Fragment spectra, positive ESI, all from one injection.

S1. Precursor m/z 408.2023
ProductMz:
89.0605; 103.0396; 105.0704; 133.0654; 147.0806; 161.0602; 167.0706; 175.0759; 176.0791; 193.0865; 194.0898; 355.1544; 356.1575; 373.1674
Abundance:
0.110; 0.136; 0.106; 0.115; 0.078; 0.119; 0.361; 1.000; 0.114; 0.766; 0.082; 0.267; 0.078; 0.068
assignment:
C4H9O2+; C4H7O3+; C8H9+; C9H9O+; C10H11O+; C10H9O2+; C9H11O3+; C11H11O2+; -; C11H13O3+; -; -; -; C21H25O6+
Annotation: Ion C21H30NO7+, likely [M+NH4]+ of C21H26O7; structure open. Estimated probability 0.99. Retention 11.1 min.

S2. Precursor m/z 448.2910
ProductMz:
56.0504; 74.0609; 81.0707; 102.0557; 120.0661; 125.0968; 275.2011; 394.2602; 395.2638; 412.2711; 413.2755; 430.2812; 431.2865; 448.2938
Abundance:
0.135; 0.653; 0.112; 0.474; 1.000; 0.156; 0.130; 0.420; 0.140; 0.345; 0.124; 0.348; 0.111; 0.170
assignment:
C3H6N+; C3H8NO+; C6H9+; C4H8NO2+; C4H10NO3+; C8H13O+; -; C22H36NO5+; -; C22H38NO6+; -; C22H40NO7+; -; precursor
Annotation: Ion C22H42NO8+, likely [M+H]+ of C22H41NO8; structure open. Class: Carboxylic acids and derivatives. Estimated probability 0.82. Retention 11.1 min.

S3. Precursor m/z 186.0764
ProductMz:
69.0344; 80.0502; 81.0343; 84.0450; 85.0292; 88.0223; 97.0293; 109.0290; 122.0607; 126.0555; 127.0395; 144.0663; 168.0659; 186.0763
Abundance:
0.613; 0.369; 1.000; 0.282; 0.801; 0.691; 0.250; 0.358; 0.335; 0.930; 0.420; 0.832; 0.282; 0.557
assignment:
C4H5O+; C5H6N+; C5H5O+; C4H6NO+; C4H5O2+; -; C5H5O2+; C6H5O2+; C7H8NO+; C6H8NO2+; C6H7O3+; C6H10NO3+; C8H10NO3+; precursor
Annotation: Composition C8H12NO4+; not identified further. Estimated probability 1.00. Retention 11.1 min.

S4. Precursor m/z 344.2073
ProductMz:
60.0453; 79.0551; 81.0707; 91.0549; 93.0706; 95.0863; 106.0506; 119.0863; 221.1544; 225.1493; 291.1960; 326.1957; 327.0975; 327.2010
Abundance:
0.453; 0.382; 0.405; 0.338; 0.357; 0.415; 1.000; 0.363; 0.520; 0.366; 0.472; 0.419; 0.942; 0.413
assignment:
C2H6NO+; C6H7+; C6H9+; C7H7+; C7H9+; C7H11+; C3H8NO3+; C9H11+; C14H21O2+; C13H21O3+; -; -; -; -
Annotation: Ion C17H30NO6+, likely [M+H]+ of C17H29NO6; structure open. Estimated probability 0.96. Retention 11.0 min.

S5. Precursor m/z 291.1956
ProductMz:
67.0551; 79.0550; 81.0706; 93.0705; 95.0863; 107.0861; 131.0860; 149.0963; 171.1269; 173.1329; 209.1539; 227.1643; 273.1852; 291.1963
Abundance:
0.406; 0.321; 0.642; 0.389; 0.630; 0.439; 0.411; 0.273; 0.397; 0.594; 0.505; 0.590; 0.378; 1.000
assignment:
C5H7+; C6H7+; C6H9+; C7H9+; C7H11+; C8H11+; C10H11+; C10H13O+; -; C13H17+; C13H21O2+; -; -; precursor
Annotation: Composition C18H27O3+; not identified further. Estimated probability 0.97. Retention 11.0 min.

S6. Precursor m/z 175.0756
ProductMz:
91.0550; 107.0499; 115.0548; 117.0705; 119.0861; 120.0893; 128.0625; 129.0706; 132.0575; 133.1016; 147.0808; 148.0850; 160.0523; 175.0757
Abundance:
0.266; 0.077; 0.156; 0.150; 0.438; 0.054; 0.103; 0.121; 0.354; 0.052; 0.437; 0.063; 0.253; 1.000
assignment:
C7H7+; C7H7O+; C9H7+; C9H9+; C9H11+; -; C10H8+•; C10H9+; C9H8O+•; -; C10H11O+; -; C10H8O2+•; precursor
Annotation: Composition C11H11O2+; not identified further. Estimated probability 1.00. Retention 11.1 min.

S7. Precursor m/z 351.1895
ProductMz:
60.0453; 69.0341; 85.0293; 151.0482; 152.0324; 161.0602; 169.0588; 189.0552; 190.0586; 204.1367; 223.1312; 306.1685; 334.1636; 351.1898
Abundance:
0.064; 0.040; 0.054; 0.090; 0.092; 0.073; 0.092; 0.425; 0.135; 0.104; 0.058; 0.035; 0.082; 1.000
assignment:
C2H6NO+; C4H5O+; C4H5O2+; C5H8N2NaO2+; C5H7NNaO3+; C10H9O2+; C5H10N2NaO3+; C11H9O3+; -; C11H19NNaO+; C11H20NaO3+; C15H25NNaO4+; C16H25NNaO5+; precursor
Annotation: Ion C16H28N2NaO5+, likely [M+Na]+ of C16H28N2O5; structure open. Class: Carboxylic acids and derivatives. Estimated probability 0.96. Retention 11.0 min.

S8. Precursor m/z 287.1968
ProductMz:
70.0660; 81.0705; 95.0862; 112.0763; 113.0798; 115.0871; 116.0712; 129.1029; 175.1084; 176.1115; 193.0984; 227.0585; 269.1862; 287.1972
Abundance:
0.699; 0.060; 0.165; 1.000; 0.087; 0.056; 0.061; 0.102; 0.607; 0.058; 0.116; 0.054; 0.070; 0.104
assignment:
C4H8N+; C6H9+; C7H11+; C6H10NO+; -; C5H11N2O+; C5H10NO2+; C6H13N2O+; C7H15N2O3+; -; -; -; -; precursor
Annotation: Ion C14H27N2O4+, likely [M+H]+ of C14H26N2O4; structure open. Class: Carboxylic acids and derivatives. Estimated probability 0.83. Retention 11.1 min.
Ranked candidates for C14H26N2O4 [M+H]+: CCCCCCC(=O)NCCCC(NC(C)=O)C(=O)O (in silico) 0.05; CCCCCCC(=O)NC(CCCNC(C)=O)C(=O)O (in silico) 0.05; not listed 0.90

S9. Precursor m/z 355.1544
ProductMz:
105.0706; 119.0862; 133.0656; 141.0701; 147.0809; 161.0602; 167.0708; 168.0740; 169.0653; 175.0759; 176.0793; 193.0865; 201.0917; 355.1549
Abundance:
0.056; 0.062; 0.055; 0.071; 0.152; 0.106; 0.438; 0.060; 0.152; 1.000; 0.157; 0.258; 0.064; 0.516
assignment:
C8H9+; C9H11+; C9H9O+; C11H9+; C10H11O+; C10H9O2+; C9H11O3+; -; C12H9O+; C11H11O2+; -; C11H13O3+; C13H13O2+; precursor
Annotation: Composition C21H23O5+; not identified further. Estimated probability 0.99. Retention 11.1 min.

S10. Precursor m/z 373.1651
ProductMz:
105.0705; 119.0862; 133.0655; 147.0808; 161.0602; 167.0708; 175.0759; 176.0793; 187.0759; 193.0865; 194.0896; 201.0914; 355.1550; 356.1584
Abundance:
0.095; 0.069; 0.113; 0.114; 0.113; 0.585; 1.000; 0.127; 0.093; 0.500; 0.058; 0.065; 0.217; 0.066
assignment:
C8H9+; C9H11+; C9H9O+; C10H11O+; C10H9O2+; C9H11O3+; C11H11O2+; -; C12H11O2+; C11H13O3+; -; C13H13O2+; C21H23O5+; -
Annotation: Composition C21H25O6+; not identified further. Estimated probability 1.00. Retention 11.1 min.
Ranked candidates for C21H26O7 [M+H-H2O]+: COc1cc(CC(CO)c2cc(C=CCO)cc(OC)c2O)cc(OC)c1O (in silico) 0.10; not listed 0.90

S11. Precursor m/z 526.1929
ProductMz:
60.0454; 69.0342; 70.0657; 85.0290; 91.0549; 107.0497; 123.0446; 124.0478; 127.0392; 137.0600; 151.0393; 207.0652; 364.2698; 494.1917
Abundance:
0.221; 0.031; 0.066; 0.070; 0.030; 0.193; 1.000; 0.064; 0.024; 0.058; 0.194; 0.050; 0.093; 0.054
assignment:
-; -; -; C4H5O2+; -; C7H7O+; C7H7O2+; -; -; C8H9O2+; C8H7O3+; -; -; -
Annotation: Composition C24H32NO12+; not identified further. Estimated probability 0.97. Retention 11.0 min.

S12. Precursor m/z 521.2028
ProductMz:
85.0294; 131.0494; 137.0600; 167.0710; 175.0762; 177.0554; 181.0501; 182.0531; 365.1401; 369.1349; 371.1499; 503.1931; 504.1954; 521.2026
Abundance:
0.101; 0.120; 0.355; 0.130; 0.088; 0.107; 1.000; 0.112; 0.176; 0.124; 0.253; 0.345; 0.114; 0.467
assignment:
C4H5O2+; C9H7O+; C8H9O2+; C9H11O3+; C11H11O2+; C10H9O3+; C9H9O4+; -; -; C21H21O6+; C21H23O6+; C26H31O10+; -; precursor
Annotation: Ion C26H33O11+, likely [M+H]+ of C26H32O11; structure open. Estimated probability 0.97. Retention 11.0 min.

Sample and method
Organism: Cyrtopodium glutiniferum
Mass spectrometer: Q Exactive Plus
Preparation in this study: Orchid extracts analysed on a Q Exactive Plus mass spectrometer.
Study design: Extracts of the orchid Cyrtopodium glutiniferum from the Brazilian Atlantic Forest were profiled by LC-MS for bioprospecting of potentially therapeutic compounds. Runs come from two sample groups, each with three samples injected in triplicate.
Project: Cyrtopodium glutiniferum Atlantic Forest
